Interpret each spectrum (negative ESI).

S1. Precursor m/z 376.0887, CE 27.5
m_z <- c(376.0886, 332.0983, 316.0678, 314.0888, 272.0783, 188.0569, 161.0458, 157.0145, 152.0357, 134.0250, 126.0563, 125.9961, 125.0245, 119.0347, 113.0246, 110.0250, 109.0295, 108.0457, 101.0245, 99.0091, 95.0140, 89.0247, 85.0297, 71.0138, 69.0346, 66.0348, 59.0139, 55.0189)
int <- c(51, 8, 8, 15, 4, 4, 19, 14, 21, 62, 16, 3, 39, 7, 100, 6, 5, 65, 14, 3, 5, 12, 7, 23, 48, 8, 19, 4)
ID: Main product ions: 113.0246 C5H5O3-, 108.0457 C6H6NO-. C14H18NO11-; most likely C14H19NO11 as [M-H]-. No structure assigned.

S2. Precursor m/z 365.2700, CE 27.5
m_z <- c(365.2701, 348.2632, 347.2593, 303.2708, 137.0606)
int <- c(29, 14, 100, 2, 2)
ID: Ion formula C22H37O4-; adduct and structure open. Likely class: Fatty Acyls.

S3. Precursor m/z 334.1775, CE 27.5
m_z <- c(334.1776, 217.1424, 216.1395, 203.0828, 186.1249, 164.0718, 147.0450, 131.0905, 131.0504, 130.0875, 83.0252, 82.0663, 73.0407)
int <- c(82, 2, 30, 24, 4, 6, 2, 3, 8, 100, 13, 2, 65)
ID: Fragments: 216.1395 C14H18NO-, 130.0875 C6H12NO2-, 73.0407 C2H5N2O-. Ion formula C17H24N3O4-; adduct and structure open.

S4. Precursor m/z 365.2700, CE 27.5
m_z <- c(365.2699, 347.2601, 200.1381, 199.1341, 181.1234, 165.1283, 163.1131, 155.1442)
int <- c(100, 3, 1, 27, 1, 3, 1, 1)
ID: Assigned ions: 347.2601 C22H35O3-, 199.1341 C11H19O3-, 165.1283 C11H17O-. Ion formula C22H37O4-; adduct and structure open.

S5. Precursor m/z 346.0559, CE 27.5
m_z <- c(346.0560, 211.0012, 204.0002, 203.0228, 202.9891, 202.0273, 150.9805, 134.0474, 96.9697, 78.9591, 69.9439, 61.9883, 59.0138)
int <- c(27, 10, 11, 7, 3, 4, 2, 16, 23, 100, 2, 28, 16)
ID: Assigned ions: 134.0474 C5H4N5-, 96.9697 H2O4P-, 78.9591 O3P-. [M-H]- of C10H14N5O7P. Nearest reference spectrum adenosine 5'-monophosphate, OP(=O)(O)OCC1OC(n2cnc3c(N)ncnc32)C(O)C1O; the fit is partial, so an isomer is as likely. Alternative with the same formula: 3'-AMP (Nc1ncnc2c1ncn2C1OC(CO)C(OP(=O)(O)O)C1O). Compound class: Purine nucleotides.

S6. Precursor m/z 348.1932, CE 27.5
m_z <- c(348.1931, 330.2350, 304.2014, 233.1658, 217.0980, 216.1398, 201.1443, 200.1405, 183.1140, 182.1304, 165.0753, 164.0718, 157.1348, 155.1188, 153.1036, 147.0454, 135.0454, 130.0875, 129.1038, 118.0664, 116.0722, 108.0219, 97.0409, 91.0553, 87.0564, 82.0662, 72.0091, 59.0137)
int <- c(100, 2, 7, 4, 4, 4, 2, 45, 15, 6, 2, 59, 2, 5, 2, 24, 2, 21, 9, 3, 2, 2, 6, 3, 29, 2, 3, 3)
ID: Peaks explained: 200.1405 C9H18N3O2-, 164.0718 C9H10NO2-, 87.0564 C3H7N2O-. Ion formula C18H26N3O4-; adduct and structure open.

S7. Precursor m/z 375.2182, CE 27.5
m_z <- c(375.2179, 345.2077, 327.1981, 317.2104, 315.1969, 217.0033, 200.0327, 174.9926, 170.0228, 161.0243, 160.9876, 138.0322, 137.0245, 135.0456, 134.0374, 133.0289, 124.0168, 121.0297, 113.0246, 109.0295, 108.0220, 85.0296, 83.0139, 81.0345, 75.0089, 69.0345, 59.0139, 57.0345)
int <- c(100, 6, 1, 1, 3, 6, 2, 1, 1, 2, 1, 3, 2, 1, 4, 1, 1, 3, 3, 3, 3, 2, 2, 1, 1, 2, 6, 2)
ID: Fragment formulas: 345.2077 C21H29O4-, 315.1969 C20H27O3-, 121.0297 C7H5O2-, 59.0139 C2H3O2-. Ion formula C22H31O5-; adduct and structure open.

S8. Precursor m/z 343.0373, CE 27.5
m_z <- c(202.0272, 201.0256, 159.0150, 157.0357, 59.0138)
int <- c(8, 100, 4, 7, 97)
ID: No annotation.

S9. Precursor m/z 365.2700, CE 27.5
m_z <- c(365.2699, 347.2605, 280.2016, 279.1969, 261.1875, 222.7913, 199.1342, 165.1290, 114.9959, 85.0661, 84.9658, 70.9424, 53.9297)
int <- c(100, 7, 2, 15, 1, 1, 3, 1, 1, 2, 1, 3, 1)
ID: Ion formula C22H37O4-; adduct and structure open.

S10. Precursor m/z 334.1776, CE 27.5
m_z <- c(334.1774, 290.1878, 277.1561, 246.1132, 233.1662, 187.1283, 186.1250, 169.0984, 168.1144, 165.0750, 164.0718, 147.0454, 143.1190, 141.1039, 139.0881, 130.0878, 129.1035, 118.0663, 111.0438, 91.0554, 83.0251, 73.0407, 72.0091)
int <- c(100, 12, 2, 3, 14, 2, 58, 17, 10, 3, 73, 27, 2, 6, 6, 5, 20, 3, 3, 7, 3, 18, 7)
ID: Main product ions: 186.1250 C8H16N3O2-, 164.0718 C9H10NO2-. Ion formula C17H24N3O4-; adduct and structure open.

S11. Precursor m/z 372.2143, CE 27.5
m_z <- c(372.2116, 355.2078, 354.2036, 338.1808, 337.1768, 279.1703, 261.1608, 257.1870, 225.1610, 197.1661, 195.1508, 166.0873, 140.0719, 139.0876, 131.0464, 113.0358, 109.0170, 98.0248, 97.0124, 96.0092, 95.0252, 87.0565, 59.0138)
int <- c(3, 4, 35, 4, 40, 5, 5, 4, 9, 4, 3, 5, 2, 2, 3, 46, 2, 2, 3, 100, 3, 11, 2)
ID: Fragments: 337.1768 C17H25N2O5-, 113.0358 C4H5N2O2-, 96.0092 C4H2NO2-. C17H30N3O6-; most likely C17H31N3O6 as [M-H]-. No structure assigned. Likely class: Polypeptides.

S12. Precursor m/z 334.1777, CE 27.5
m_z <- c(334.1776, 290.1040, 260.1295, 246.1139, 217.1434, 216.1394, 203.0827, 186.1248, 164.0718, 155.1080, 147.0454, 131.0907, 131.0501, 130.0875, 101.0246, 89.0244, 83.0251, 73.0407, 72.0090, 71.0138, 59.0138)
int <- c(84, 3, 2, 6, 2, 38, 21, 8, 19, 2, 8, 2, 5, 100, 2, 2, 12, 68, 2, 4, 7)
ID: Fragment formulas: 216.1394 C14H18NO-, 203.0827 C11H11N2O2-, 130.0875 C6H12NO2-, 73.0407 C2H5N2O-. Ion formula C17H24N3O4-; adduct and structure open.
